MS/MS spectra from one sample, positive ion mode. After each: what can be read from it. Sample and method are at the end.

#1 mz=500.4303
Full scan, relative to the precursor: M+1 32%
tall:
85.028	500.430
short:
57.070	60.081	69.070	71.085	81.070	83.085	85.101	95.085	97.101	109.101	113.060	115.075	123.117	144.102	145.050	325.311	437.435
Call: Fragments are those of a acylcarnitine. Mass fits CAR 22:0;O, C29H57NO5, as [M+H]+. RT 7.0 min. CE 32.

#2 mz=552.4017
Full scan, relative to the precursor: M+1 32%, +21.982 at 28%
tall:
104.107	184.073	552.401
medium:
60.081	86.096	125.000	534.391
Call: Level 3: LPC 20:0 | C28H58NO7P | [M+H]+. RT 7.0 min. CE 32.

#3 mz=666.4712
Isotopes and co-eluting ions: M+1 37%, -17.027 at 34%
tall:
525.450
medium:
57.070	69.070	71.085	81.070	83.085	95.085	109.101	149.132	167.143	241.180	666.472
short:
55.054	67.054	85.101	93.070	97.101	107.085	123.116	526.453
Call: Composition C34H69NO9P+; not identified further. Class: Glycerophospholipids. Estimated probability 1.00. RT 7.0 min. CE 32.

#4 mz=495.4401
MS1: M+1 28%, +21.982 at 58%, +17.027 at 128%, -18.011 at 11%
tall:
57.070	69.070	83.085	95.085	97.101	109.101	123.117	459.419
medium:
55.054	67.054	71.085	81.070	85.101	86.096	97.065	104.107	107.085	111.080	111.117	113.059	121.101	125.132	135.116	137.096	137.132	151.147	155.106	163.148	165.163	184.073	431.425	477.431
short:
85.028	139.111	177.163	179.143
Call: Best ion formula, uncertain: C31H59O4+. Another ion of the same compound would help confirm this. Estimated probability 0.83. RT 7.0 min. CE 32.

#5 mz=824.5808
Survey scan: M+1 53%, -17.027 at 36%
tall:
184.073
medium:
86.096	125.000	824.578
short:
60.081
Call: [M+H]+ of PC 38:5;O, C46H82NO9P. Estimated probability 0.94. RT 7.0 min. CE 32.

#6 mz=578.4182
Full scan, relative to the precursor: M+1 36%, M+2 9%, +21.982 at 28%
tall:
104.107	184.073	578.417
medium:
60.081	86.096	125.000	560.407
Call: Level 3: LPC 22:1 | C30H60NO7P | [M+H]+. The chain is known only by its carbons and double bonds. RT 7.0 min. CE 32.

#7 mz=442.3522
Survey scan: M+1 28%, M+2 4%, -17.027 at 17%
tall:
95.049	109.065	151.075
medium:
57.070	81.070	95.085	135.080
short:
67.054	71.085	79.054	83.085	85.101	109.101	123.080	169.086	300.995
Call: Likely formula C25H44O5 ([M+NH4]+, ion C25H48NO5+). Estimated probability 0.98. RT 7.0 min. CE 32.

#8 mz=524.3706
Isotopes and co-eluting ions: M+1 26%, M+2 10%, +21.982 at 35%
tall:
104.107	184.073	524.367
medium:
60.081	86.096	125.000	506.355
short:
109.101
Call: LPC 18:0, C26H54NO7P, [M+H]+; lysophosphatidylcholine by its class-specific fragments. RT 7.0 min. CE 32.

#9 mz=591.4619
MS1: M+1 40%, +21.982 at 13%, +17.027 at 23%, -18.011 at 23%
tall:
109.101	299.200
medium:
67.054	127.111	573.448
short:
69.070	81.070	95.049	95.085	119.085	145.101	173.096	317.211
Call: Composition C36H63O6+; not identified further. Estimated probability 0.99. RT 7.0 min. CE 32.

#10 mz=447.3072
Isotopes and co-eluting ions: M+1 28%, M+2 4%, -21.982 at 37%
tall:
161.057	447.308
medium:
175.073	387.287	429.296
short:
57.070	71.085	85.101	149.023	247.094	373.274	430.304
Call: Likely formula C25H44O5 ([M+Na]+, ion C25H44NaO5+). Another ion of the same compound would help confirm this. Estimated probability 0.91. RT 7.0 min. CE 32.

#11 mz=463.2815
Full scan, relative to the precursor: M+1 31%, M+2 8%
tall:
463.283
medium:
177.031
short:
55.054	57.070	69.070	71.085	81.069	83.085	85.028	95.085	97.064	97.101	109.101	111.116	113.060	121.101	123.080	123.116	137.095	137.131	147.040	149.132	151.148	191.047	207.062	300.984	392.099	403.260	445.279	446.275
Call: Likely formula C25H44O5 ([M+K]+, ion C25H44KO5+). Another ion of the same compound would help confirm this. Estimated probability 0.91. RT 7.0 min. CE 32.

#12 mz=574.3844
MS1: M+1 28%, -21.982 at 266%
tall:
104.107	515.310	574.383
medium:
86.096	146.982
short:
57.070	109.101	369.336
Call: Likely formula C28H58NO7P ([M+Na]+, ion C28H58NNaO7P+). Class: Glycerophospholipids. Estimated probability 0.99. RT 7.0 min. CE 32.

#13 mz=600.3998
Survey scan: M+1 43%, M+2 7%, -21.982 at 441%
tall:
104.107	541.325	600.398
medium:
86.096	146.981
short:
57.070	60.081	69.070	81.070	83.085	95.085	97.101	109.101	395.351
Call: [M+Na]+ of LPC 22:1, C30H60NO7P. Estimated probability 0.93. RT 7.0 min. CE 32.

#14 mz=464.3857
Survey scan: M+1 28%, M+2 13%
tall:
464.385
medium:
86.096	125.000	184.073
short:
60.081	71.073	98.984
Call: Composition C25H55NO4P+; not identified further. Estimated probability 1.00. RT 7.1 min. CE 32.

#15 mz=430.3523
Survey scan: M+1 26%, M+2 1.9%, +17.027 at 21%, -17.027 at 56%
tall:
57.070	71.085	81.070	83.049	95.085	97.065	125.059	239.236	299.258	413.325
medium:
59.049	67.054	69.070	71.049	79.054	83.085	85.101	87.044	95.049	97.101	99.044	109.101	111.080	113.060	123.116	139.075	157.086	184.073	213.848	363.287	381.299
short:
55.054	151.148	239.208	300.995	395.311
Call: Likely formula C24H44O5 ([M+NH4]+, ion C24H48NO5+). Estimated probability 0.88. RT 7.1 min. CE 32.

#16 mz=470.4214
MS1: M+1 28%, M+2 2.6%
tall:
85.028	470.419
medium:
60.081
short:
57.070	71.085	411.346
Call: CAR 21:0, C28H55NO4, [M+H]+; acylcarnitine by its class-specific fragments. RT 7.0 min. CE 32.

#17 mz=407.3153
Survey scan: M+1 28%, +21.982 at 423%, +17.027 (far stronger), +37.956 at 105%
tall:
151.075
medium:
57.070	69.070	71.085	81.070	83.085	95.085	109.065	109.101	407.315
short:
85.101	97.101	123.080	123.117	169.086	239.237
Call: Composition C25H43O4+; not identified further. Estimated probability 0.92. RT 7.1 min. CE 32.

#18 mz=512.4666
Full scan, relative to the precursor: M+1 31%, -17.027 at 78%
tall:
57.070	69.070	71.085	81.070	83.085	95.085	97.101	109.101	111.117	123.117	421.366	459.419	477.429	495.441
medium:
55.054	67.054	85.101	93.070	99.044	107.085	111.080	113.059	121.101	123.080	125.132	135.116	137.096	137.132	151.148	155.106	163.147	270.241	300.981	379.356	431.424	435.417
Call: Composition C31H62NO4+; not identified further. Estimated probability 0.92. RT 7.0 min. CE 32.

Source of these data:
Source: Mus musculus
Instrument: Thermo Q Exactive HF hybrid Orbitrap
Sample: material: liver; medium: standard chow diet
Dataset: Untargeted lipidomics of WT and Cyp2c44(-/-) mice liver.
